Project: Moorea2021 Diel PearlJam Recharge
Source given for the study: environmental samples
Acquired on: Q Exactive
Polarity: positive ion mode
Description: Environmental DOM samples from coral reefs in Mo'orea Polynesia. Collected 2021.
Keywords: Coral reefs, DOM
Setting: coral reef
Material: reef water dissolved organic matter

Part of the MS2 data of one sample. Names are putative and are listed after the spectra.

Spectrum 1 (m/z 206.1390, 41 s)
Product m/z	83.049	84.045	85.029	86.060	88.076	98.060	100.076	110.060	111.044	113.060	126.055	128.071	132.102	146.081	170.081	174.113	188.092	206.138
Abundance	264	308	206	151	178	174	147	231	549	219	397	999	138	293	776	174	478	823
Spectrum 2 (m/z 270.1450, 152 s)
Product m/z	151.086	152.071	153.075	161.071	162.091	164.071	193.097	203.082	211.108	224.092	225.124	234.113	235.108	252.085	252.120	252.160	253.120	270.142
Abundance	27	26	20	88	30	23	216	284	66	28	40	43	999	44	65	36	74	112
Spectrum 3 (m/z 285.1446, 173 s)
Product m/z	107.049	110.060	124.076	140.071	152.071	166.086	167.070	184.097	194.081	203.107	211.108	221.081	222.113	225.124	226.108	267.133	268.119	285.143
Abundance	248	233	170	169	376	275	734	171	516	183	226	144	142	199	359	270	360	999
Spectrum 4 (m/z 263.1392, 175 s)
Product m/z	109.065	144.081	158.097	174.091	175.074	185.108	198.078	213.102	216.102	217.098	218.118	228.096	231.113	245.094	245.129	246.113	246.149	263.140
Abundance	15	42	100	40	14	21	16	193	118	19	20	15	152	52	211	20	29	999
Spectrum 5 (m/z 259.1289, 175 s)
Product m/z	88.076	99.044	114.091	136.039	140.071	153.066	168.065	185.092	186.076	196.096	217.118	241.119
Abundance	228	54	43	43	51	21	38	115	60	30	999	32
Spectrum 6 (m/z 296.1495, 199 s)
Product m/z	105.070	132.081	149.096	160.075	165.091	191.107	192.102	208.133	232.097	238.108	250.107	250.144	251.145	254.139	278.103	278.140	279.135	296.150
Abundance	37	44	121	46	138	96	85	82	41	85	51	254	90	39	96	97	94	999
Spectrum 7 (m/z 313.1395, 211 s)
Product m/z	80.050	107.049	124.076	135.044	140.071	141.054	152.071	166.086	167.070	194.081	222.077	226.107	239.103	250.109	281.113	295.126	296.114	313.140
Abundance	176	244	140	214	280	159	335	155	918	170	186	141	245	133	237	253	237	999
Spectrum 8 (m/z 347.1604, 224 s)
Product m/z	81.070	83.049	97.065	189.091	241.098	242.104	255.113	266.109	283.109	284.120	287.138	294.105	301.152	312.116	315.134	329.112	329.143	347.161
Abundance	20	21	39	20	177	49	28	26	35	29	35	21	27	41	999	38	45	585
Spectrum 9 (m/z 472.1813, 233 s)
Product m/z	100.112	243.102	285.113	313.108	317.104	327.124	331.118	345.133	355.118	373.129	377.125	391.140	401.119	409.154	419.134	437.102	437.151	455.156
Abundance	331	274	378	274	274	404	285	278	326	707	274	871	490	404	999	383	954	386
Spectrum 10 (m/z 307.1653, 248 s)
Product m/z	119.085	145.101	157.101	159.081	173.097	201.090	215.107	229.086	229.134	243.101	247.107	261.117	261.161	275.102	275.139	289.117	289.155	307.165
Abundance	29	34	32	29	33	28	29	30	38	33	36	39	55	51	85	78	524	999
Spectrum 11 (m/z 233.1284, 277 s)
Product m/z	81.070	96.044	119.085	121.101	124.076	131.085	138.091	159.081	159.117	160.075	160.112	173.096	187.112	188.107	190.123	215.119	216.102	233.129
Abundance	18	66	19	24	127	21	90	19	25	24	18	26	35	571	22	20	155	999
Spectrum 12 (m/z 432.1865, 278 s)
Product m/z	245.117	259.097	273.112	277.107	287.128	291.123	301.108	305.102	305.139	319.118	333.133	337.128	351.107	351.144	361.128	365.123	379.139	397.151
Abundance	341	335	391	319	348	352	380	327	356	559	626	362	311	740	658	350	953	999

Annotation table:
1 (206.1390): Ion formula C9H20NO4+; adduct and structure open.
Assigned peaks: 83.049 = C5H7O+ | 84.045 = C4H6NO+ | 85.029 = C4H5O2+ | 86.060 = C4H8NO+ | 88.076 = C4H10NO+ | 98.060 = C5H8NO+ | 100.076 = C5H10NO+ | 110.060 = C6H8NO+ loss of C3H12O3 | 111.044 = C6H7O2+ loss of C3H13NO2 | 113.060 = C6H9O2+ loss of C3H11NO2 | 126.055 = C6H8NO2+ loss of C3H12O2 | 128.071 = C6H10NO2+ loss of C3H10O2 | 132.102 = C6H14NO2+ loss of C3H6O2 | 146.081 = C6H12NO3+ loss of C3H8O | 174.113 = C8H16NO3+ loss of CH4O | 206.138 = precursor
2 (270.1450): Best ion formula, uncertain: C12H20N3O4+.
Assigned peaks: 161.071 = C9H9N2O+ | 193.097 = C10H13N2O2+ loss of C2H7NO2 | 203.082 = C11H11N2O2+ loss of CH9NO2 | 211.108 = C10H15N2O3+ loss of C2H5NO | 225.124 = C11H17N2O3+ loss of CH3NO | 235.108 = C12H15N2O3+ loss of H2O + NH3 | 270.142 = precursor
3 (285.1446): Ion formula C13H21N2O5+; adduct and structure open.
Assigned peaks: 107.049 = C7H7O+ | 110.060 = C6H8NO+ | 124.076 = C7H10NO+ | 140.071 = C7H10NO2+ | 152.071 = C8H10NO2+ | 166.086 = C9H12NO2+ | 167.070 = C9H11O3+ | 184.097 = C9H14NO3+ | 194.081 = C10H12NO3+ loss of C3H9NO2 | 211.108 = C10H15N2O3+ loss of C3H6O2 | 221.081 = C12H13O4+ loss of CH8N2O | 222.113 = C12H16NO3+ loss of CH5NO2 | 225.124 = C11H17N2O3+ loss of C2H4O2 | 226.108 = C11H16NO4+ loss of C2H5NO | 267.133 = C13H19N2O4+ loss of H2O | 268.119 = C13H18NO5+ loss of NH3 | 285.143 = precursor
4 (263.1392): Ion formula C14H19N2O3+; adduct and structure open.
Assigned peaks: 109.065 = C7H9O+ | 144.081 = C10H10N+ | 158.097 = C11H12N+ | 174.091 = C11H12NO+ loss of C3H7NO2 | 185.108 = C12H13N2+ loss of C2H6O3 | 213.102 = C13H13N2O+ loss of CH6O2 | 216.102 = C13H14NO2+ loss of CH5NO | 217.098 = C12H13N2O2+ loss of C2H6O | 218.118 = C13H16NO2+ loss of CH3NO | 231.113 = C13H15N2O2+ loss of CH4O | 245.129 = C14H17N2O2+ loss of H2O | 246.113 = C14H16NO3+ loss of NH3 | 263.140 = precursor
5 (259.1289): Likely formula C11H18N2O5 ([M+H]+, ion C11H19N2O5+).
Assigned peaks: 88.076 = C4H10NO+ | 99.044 = C5H7O2+ | 114.091 = C6H12NO+ | 136.039 = C7H6NO2+ | 140.071 = C7H10NO2+ | 185.092 = C8H13N2O3+ loss of C3H6O2 | 186.076 = C8H12NO4+ loss of C3H7NO | 217.118 = C9H17N2O4+ loss of C2H2O
6 (296.1495): Likely formula C15H21NO5 ([M+H]+, ion C15H22NO5+).
Assigned peaks: 105.070 = C8H9+ | 132.081 = C9H10N+ | 149.096 = C10H13O+ | 160.075 = C10H10NO+ | 165.091 = C10H13O2+ | 191.107 = C12H15O2+ | 192.102 = C11H14NO2+ | 208.133 = C12H18NO2+ loss of C3H4O3 | 232.097 = C13H14NO3+ loss of C2H8O2 | 238.108 = C12H16NO4+ loss of C3H6O | 250.107 = C13H16NO4+ loss of C2H6O | 250.144 = C14H20NO3+ loss of CH2O2 | 254.139 = C13H20NO4+ loss of C2H2O | 278.140 = C15H20NO4+ loss of H2O | 296.150 = precursor
7 (313.1395): Ion formula C14H21N2O6+; adduct and structure open.
Assigned peaks: 80.050 = C5H6N+ | 107.049 = C7H7O+ | 124.076 = C7H10NO+ | 135.044 = C8H7O2+ | 140.071 = C7H10NO2+ | 141.054 = C7H9O3+ | 152.071 = C8H10NO2+ | 166.086 = C9H12NO2+ | 167.070 = C9H11O3+ | 194.081 = C10H12NO3+ | 222.077 = C11H12NO4+ loss of C3H9NO2 | 226.107 = C11H16NO4+ loss of C3H5NO2 | 239.103 = C11H15N2O4+ loss of C3H6O2 | 250.109 = C13H16NO4+ loss of CH5NO2 | 281.113 = C13H17N2O5+ loss of CH4O | 296.114 = C14H18NO6+ loss of NH3 | 313.140 = precursor
8 (347.1604): Likely formula C18H22N2O5 ([M+H]+, ion C18H23N2O5+).
Assigned peaks: 241.098 = C14H13N2O2+ | 315.134 = C17H19N2O4+ loss of CH4O | 347.161 = precursor
9 (472.1813): Ion formula C21H30NO11+; adduct and structure open.
Assigned peaks: 243.102 = C15H15O3+ | 313.108 = C18H17O5+ | 327.124 = C19H19O5+ | 331.118 = C18H19O6+ | 345.133 = C19H21O6+ | 355.118 = C20H19O6+ | 373.129 = C20H21O7+ loss of CH9NO4 | 391.140 = C20H23O8+ loss of CH7NO3 | 419.134 = C21H23O9+ loss of 2 H2O + NH3 | 455.156 = C21H27O11+ loss of NH3
10 (307.1653): Likely formula C16H22N2O4 ([M+H]+, ion C16H23N2O4+).
Assigned peaks: 119.085 = C9H11+ | 145.101 = C11H13+ | 157.101 = C12H13+ | 159.081 = C11H11O+ | 173.097 = C12H13O+ | 201.090 = C13H13O2+ | 215.107 = C14H15O2+ loss of C2H8N2O2 | 229.086 = C14H13O3+ loss of C2H10N2O | 229.134 = C14H17N2O+ loss of C2H6O3 | 243.101 = C15H15O3+ loss of CH8N2O | 275.139 = C15H19N2O3+ loss of CH4O | 289.155 = C16H21N2O3+ loss of H2O | 307.165 = precursor
11 (233.1284): Ion formula C13H17N2O2+; adduct and structure open.
Assigned peaks: 96.044 = C5H6NO+ | 121.101 = C9H13+ | 124.076 = C7H10NO+ | 138.091 = C8H12NO+ loss of C5H5NO | 159.117 = C12H15+ loss of CH2N2O2 | 160.075 = C10H10NO+ loss of C3H7NO | 173.096 = C12H13O+ loss of CH4N2O | 188.107 = C12H14NO+ loss of CH3NO | 216.102 = C13H14NO2+ loss of NH3 | 233.129 = precursor
12 (432.1865): Likely formula C19H26O10 ([M+NH4]+, ion C19H30NO10+).
Assigned peaks: 273.112 = C16H17O4+ | 287.128 = C17H19O4+ | 291.123 = C16H19O5+ | 301.108 = C17H17O5+ | 305.102 = C16H17O6+ | 305.139 = C17H21O5+ | 319.118 = C17H19O6+ | 333.133 = C18H21O6+ loss of CH9NO4 | 337.128 = C17H21O7+ loss of C2H9NO3 | 351.107 = C17H19O8+ loss of C2H11NO2 | 351.144 = C18H23O7+ loss of CH7NO3 | 361.128 = C19H21O7+ loss of H9NO3 | 365.123 = C18H21O8+ loss of CH9NO2 | 379.139 = C19H23O8+ loss of 2 H2O + NH3 | 397.151 = C19H25O9+ loss of H2O + NH3
